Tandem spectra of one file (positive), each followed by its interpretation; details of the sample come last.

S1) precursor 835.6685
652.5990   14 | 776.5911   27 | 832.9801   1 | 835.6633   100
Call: Lipid SM 42:2;O2 (C47H93N2O6P, [M+Na]+); chains and positions are not fixed. Elutes at 7.8 min.
Peak formulas, by exact mass: 835.6633 C47H93N2NaO6P+ (precursor) | 776.5911 C44H84NNaO6P+ (loss of C3H9N)

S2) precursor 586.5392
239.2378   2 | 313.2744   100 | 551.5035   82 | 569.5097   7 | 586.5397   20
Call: diacylglycerol; DG 16:0_16:0; C35H68O5; [M+NH4]+. Elutes at 7.9 min.
Peak formulas, by exact mass: 586.5397 C35H72NO5+ (precursor) | 551.5035 C35H67O4+ (loss of H2O + NH3) | 313.2744 C19H37O3+

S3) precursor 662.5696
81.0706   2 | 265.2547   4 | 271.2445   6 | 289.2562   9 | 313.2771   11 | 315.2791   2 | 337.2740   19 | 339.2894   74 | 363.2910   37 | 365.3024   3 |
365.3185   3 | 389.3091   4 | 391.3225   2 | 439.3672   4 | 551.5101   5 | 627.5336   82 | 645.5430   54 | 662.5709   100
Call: Head-group and chain ions give diacylglycerol: DG 18:1_20:3, C41H72O5, [M+NH4]+. Elutes at 7.9 min.
Peak formulas, by exact mass: 662.5709 C41H76NO5+ (precursor) | 627.5336 C41H71O4+ (loss of H2O + NH3) | 363.2910 C23H39O3+ | 339.2894 C21H39O3+ | 337.2740 C21H37O3+ | 313.2771 C22H35N+•

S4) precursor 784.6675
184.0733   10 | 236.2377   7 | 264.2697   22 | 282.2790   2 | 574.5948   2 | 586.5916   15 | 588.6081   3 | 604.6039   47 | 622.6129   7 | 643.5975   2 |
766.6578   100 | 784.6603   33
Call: C46H90NO8+; most likely C46H89NO8 as [M+H]+. No structure assigned. Class: Sphingolipids. Elutes at 8.0 min.
Peak formulas, by exact mass: 784.6603 C46H90NO8+ (precursor) | 766.6578 C46H88NO7+ (loss of H2O) | 622.6129 C40H80NO3+ | 604.6039 C40H78NO2+ | 586.5916 C40H76NO+ | 264.2697 C18H34N+ | 236.2377 C16H30N+ | 184.0733 C9H12O4+•

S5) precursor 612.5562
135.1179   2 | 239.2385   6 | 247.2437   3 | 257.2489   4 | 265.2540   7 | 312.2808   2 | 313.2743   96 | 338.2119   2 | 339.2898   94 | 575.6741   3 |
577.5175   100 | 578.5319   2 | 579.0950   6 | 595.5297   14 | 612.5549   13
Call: [M+NH4]+ of DG 16:0_18:1, C37H70O5 (rule-based lipid annotation). Elutes at 8.0 min.
Peak formulas, by exact mass: 612.5549 C37H74NO5+ (precursor) | 595.5297 C37H71O5+ (loss of NH3) | 577.5175 C37H69O4+ (loss of H2O + NH3) | 339.2898 C21H39O3+ | 313.2743 C19H37O3+ | 265.2540 C18H33O+ | 239.2385 C16H31O+

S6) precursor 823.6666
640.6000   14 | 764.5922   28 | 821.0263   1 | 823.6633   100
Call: Lipid SM 41:1;O2 (C46H93N2O6P, [M+Na]+); chains and positions are not fixed. Elutes at 8.1 min.
Peak formulas, by exact mass: 823.6633 C46H93N2NaO6P+ (precursor) | 764.5922 C43H84NNaO6P+ (loss of C3H9N) | 640.6000 C41H79NNaO2+

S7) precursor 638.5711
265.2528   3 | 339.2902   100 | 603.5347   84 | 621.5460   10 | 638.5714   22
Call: Lipid: DG 18:1_18:1 (C39H72O5, [M+NH4]+). Elutes at 8.1 min.
Peak formulas, by exact mass: 638.5714 C39H76NO5+ (precursor) | 621.5460 C39H73O5+ (loss of NH3) | 603.5347 C39H71O4+ (loss of H2O + NH3) | 339.2902 C21H39O3+

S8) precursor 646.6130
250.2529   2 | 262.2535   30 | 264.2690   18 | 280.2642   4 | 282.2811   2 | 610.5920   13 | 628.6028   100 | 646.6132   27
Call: C42H80NO3+; most likely C42H79NO3 as [M+H]+. No structure assigned. Class: Sphingolipids. Elutes at 8.2 min.
Peak formulas, by exact mass: 646.6132 C42H80NO3+ (precursor) | 628.6028 C42H78NO2+ (loss of H2O) | 610.5920 C42H76NO+ (loss of 2 H2O) | 264.2690 C18H34N+ | 262.2535 C18H32N+

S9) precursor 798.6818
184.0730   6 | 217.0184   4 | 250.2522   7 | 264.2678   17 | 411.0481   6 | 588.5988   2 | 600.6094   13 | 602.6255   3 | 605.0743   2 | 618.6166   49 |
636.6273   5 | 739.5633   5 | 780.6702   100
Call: C47H92NO8+; most likely C47H91NO8 as [M+H]+. No structure assigned. Class: Sphingolipids. Elutes at 8.3 min.
Peak formulas, by exact mass: 780.6702 C47H90NO7+ (loss of H2O) | 636.6273 C41H82NO3+ | 618.6166 C41H80NO2+ | 600.6094 C41H78NO+ | 264.2678 C18H34N+ | 250.2522 C17H32N+

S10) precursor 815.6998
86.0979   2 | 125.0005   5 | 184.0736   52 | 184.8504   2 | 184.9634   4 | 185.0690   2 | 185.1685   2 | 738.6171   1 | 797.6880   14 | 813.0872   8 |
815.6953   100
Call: Fragments are those of a sphingomyelin. Mass fits SM 42:1;O2, C47H95N2O6P, as [M+H]+. Elutes at 8.3 min.
Peak formulas, by exact mass: 815.6953 C47H96N2O6P+ (precursor) | 797.6880 C47H94N2O5P+ (loss of H2O) | 184.0736 C5H15NO4P+ | 125.0005 C2H6O4P+

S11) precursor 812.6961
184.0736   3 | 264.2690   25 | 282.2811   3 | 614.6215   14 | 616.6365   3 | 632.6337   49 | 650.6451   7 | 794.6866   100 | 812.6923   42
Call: C48H94NO8+; most likely C48H93NO8 as [M+H]+. No structure assigned. Class: Sphingolipids. Elutes at 8.5 min.
Peak formulas, by exact mass: 812.6923 C48H94NO8+ (precursor) | 794.6866 C48H92NO7+ (loss of H2O) | 650.6451 C42H84NO3+ | 632.6337 C42H82NO2+ | 614.6215 C42H80NO+ | 264.2690 C18H34N+

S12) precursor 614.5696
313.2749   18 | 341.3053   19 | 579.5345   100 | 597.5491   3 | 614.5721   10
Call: Best ion formula, uncertain: C37H76NO5+. Elutes at 8.5 min.
Peak formulas, by exact mass: 614.5721 C37H76NO5+ (precursor) | 579.5345 C37H71O4+ (loss of H2O + NH3) | 341.3053 C21H41O3+ | 313.2749 C19H37O3+

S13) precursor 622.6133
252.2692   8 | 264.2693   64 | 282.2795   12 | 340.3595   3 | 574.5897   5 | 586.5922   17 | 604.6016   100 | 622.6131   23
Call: Level 3: Cer 18:1;O2/22:0 | C40H79NO3 | [M+H]+. Elutes at 8.5 min.
Peak formulas, by exact mass: 622.6131 C40H80NO3+ (precursor) | 604.6016 C40H78NO2+ (loss of H2O) | 586.5922 C40H76NO+ (loss of 2 H2O) | 282.2795 C18H36NO+ | 264.2693 C18H34N+ | 252.2692 C17H34N+

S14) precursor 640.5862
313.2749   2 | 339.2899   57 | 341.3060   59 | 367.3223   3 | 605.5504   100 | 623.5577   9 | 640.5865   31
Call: diacylglycerol; DG 18:0_18:1; C39H74O5; [M+NH4]+. Elutes at 8.5 min.
Peak formulas, by exact mass: 640.5865 C39H78NO5+ (precursor) | 605.5504 C39H73O4+ (loss of H2O + NH3) | 341.3060 C21H41O3+ | 339.2899 C21H39O3+

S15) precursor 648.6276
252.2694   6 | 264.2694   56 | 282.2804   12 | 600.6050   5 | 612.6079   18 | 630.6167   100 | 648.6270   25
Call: Head-group and chain ions give ceramide: Cer 18:1;O2/24:1, C42H81NO3, [M+H]+. Elutes at 8.5 min.
Peak formulas, by exact mass: 648.6270 C42H82NO3+ (precursor) | 630.6167 C42H80NO2+ (loss of H2O) | 612.6079 C42H78NO+ (loss of 2 H2O) | 282.2804 C18H36NO+ | 264.2694 C18H34N+ | 252.2694 C17H34N+

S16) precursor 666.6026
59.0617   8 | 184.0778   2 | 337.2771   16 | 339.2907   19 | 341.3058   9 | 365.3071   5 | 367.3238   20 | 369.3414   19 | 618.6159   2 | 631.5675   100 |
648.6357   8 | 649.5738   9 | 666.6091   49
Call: DG 38:2, C41H76O5, [M+NH4]+; diacylglycerol by its class-specific fragments. Elutes at 8.6 min.
Peak formulas, by exact mass: 666.6091 C41H80NO5+ (precursor) | 631.5675 C41H75O4+ (loss of H2O + NH3) | 365.3071 C23H41O3+ | 341.3058 C21H41O3+ | 339.2907 C21H39O3+ | 337.2771 C24H35N+•

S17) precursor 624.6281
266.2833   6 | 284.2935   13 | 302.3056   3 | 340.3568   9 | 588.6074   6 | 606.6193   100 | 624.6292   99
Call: [M+H]+ of Cer 40:0;O2, C40H81NO3; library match, given at the level the spectrum supports. Sum composition; the individual chains are not resolved. Class: ceramide. Elutes at 8.7 min.
Peak formulas, by exact mass: 624.6292 C40H82NO3+ (precursor) | 606.6193 C40H80NO2+ (loss of H2O) | 588.6074 C40H78NO+ (loss of 2 H2O) | 340.3568 C22H46NO+ | 302.3056 C18H40NO2+

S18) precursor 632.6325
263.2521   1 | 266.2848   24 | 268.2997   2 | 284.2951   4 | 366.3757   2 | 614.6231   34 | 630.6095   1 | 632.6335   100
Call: The ion is C42H82NO2+. Elutes at 8.7 min.
Peak formulas, by exact mass: 632.6335 C42H82NO2+ (precursor) | 614.6231 C42H80NO+ (loss of H2O) | 366.3757 C24H48NO+ | 284.2951 C18H38NO+ | 268.2997 C18H38N+ | 266.2848 C18H36N+

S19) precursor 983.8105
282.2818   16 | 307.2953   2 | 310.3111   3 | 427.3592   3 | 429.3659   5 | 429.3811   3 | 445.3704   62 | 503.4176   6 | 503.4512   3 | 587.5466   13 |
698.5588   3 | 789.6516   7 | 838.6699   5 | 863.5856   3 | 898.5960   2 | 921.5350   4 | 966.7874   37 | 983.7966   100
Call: No confident match or formula. Elutes at 8.7 min.

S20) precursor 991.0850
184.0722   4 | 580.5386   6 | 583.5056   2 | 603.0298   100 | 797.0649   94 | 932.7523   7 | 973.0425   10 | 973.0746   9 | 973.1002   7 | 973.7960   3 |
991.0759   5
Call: Not annotated. Elutes at 8.8 min.

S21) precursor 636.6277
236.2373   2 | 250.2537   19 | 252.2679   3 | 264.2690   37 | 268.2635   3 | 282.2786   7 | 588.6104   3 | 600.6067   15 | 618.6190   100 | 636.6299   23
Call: Level 3: Cer 41:1;O2 | C41H81NO3 | [M+H]+. Elutes at 8.8 min.
Peak formulas, by exact mass: 636.6299 C41H82NO3+ (precursor) | 618.6190 C41H80NO2+ (loss of H2O) | 600.6067 C41H78NO+ (loss of 2 H2O) | 282.2786 C18H36NO+ | 264.2690 C18H34N+ | 250.2537 C17H32N+

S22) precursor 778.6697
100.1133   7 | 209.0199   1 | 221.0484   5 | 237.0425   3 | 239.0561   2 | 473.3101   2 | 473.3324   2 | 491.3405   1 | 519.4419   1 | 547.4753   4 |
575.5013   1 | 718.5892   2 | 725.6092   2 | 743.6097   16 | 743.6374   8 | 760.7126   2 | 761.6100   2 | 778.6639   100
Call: Not annotated. Elutes at 8.8 min.

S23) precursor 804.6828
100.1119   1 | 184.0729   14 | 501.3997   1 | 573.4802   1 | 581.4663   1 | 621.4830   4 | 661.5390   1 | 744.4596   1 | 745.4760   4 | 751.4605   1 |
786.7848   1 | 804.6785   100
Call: ether phosphatidylcholine; PC O-38:0; C46H94NO7P; [M+H]+. Sum composition; the individual chains are not resolved. Elutes at 8.9 min.
Peak formulas, by exact mass: 804.6785 C46H95NO7P+ (precursor) | 184.0729 C5H15NO4P+ | 100.1119 C6H14N+

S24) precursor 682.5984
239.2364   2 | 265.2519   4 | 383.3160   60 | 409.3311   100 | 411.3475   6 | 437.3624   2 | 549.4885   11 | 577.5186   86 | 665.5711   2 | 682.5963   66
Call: triacylglycerol; TG 38:1; C41H76O6; [M+NH4]+. Elutes at 8.9 min.
Peak formulas, by exact mass: 682.5963 C41H80NO6+ (precursor) | 577.5186 C37H69O4+ | 549.4885 C35H65O4+ | 411.3475 C25H47O4+ | 409.3311 C25H45O4+ | 383.3160 C23H43O4+ | 265.2519 C18H33O+

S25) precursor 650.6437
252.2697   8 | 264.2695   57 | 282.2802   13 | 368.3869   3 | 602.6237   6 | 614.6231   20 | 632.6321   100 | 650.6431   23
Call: Head-group and chain ions give ceramide: Cer 18:1;O2/24:0, C42H83NO3, [M+H]+. Double-bond positions are not determined. Elutes at 8.9 min.
Peak formulas, by exact mass: 650.6431 C42H84NO3+ (precursor) | 632.6321 C42H82NO2+ (loss of H2O) | 614.6231 C42H80NO+ (loss of 2 H2O) | 602.6237 C41H80NO+ (loss of CH4O2) | 282.2802 C18H36NO+ | 264.2695 C18H34N+ | 252.2697 C17H34N+

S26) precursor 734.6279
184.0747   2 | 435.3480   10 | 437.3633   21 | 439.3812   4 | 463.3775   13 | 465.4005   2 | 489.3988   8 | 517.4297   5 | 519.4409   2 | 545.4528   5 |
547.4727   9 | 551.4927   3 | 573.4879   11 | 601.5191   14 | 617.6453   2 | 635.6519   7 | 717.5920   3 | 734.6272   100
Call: [M+NH4]+ of TG 42:3, C45H80O6 (rule-based lipid annotation). Elutes at 9.0 min.
Peak formulas, by exact mass: 734.6272 C45H84NO6+ (precursor) | 601.5191 C39H69O4+ | 573.4879 C37H65O4+ | 547.4727 C35H63O4+ | 519.4409 C33H59O4+ | 463.3775 C29H51O4+ | 439.3812 C27H51O4+ | 437.3633 C27H49O4+ | 435.3480 C27H47O4+

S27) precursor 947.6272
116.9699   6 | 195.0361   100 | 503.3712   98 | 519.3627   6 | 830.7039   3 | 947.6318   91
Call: No confident match or formula. Elutes at 9.1 min.

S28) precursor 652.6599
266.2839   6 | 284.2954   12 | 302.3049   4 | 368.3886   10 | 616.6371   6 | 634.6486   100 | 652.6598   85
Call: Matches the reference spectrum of Cer 42:0;O2: C42H85NO3, ion [M+H]+. Only the total of carbons and double bonds is known. Class: ceramide. Elutes at 9.1 min.
Peak formulas, by exact mass: 652.6598 C42H86NO3+ (precursor) | 634.6486 C42H84NO2+ (loss of H2O) | 616.6371 C42H82NO+ (loss of 2 H2O) | 368.3886 C24H50NO+ | 302.3049 C18H40NO2+ | 284.2954 C18H38NO+ | 266.2839 C18H36N+

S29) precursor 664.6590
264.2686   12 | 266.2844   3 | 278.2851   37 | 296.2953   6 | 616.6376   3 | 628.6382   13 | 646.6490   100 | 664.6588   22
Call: C43H86NO3+; most likely C43H85NO3 as [M+H]+. No structure assigned. Class: Sphingolipids. Elutes at 9.1 min.
Peak formulas, by exact mass: 664.6588 C43H86NO3+ (precursor) | 646.6490 C43H84NO2+ (loss of H2O) | 628.6382 C43H82NO+ (loss of 2 H2O) | 296.2953 C19H38NO+ | 278.2851 C19H36N+ | 264.2686 C18H34N+

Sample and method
Organism: Homo sapiens
Run details: clinical group: treatment-resistant depression; material: blood plasma; treatment: electroconvulsive therapy; method: QTOF positive mode; time: about 3 weeks, before tenth ECT
Project: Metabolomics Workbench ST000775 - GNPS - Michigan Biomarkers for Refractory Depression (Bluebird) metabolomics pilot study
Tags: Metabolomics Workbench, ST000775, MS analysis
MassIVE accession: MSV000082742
